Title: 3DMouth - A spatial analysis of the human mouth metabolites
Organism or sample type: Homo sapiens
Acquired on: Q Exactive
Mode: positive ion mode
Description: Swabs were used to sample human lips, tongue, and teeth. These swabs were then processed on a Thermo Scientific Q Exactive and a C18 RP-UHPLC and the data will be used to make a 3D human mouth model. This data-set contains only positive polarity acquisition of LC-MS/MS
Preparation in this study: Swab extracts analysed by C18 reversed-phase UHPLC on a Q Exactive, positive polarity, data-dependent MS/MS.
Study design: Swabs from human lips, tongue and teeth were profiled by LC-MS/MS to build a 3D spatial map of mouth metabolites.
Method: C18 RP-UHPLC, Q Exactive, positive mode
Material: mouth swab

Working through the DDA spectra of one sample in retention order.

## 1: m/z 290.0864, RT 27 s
84.046 14 C4H6NO+
84.082 6 C5H10N+
86.097 5
102.057 22 C4H8NO2+ (loss of C6H5N4NaO2)
114.092 22 C6H12NO+ (loss of C4HN4NaO3)
121.030 7 C7H5O2+ (loss of C3H8N5NaO2)
130.051 6 C5H8NO3+ (loss of C5H5N4NaO)
158.118 28
159.028 100 C5H4N4NaO+ (loss of C5H9NO3)
162.079 18 C7H8N5+ (loss of C3H5NaO4)
188.928 14
250.881 12
267.889 15
268.891 87
285.893 11
286.904 5
290.086 26 C10H13N5NaO4+ precursor
ID: Composition C10H13N5NaO4+; not identified further. This ion alone may not settle the call. (p = 0.95)

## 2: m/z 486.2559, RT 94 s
84.046 15 C4H6NO+
102.056 5 C4H8NO2+
102.092 35 C5H12NO+
129.066 25 C5H9N2O2+
229.134 6 C14H17N2O+
229.155 100 C11H21N2O3+
230.161 15 C9H20N5O2+
240.101 14
241.084 4 C10H13N2O5+
258.113 5 C15H16NO3+
ID: C21H36N5O8+; most likely C21H35N5O8 as [M+H]+. No structure assigned. (p = 0.92).
Ranked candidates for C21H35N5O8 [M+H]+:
CCC(C)C(NC(=O)C1CCCN1C(=O)C(CCC(N)=O)NC(=O)C(N)CCC(=O)O)C(=O)O (in silico) 0.05
CC(C)CC(NC(=O)C1CCCN1C(=O)C(CCC(N)=O)NC(=O)C(N)CCC(=O)O)C(=O)O (in silico) 0.05
other 0.90

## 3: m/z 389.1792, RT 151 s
111.044 3 C6H7O2+
140.068 4
149.023 54 C8H5O3+
155.070 23
156.074 2
167.034 6 C8H7O4+
173.081 8
217.107 5
389.178 100 C16H30NaO9+ precursor
ID: C16H30NaO9+; most likely C16H30O9 as [M+Na]+. No structure assigned. This ion alone may not settle the call. (p = 0.91)

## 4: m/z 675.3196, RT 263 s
85.066 3 C5H9O+
87.045 7 C4H7O2+
89.060 14 C4H9O2+
103.076 11 C5H11O2+
111.046 3 C6H7O2+
123.092 3
129.091 4 C7H13O2+
133.088 8
147.104 3
149.071 5
155.072 10
173.081 6
177.114 2
217.107 3 C10H17O5+
219.081 2
251.085 3
259.112 2
261.137 3
273.064 3
361.124 4
365.177 2
675.320 100 C30H52NaO15+ precursor
ID: Composition C30H52NaO15+; not identified further. This ion alone may not settle the call. (p = 0.92)

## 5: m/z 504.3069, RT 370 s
103.076 6 C5H11O2+
123.081 100 C8H11O+
124.084 10
175.050 9
193.061 61
194.064 7
297.123 21
298.126 5
315.134 39
316.137 9
371.197 4 C19H32O5P+ (loss of C6H15NO2)
411.228 55 C22H36O5P+ (loss of C3H11NO2)
412.231 19
ID: Composition C25H47NO7P+; not identified further. May be an in-source fragment. (p = 0.96)
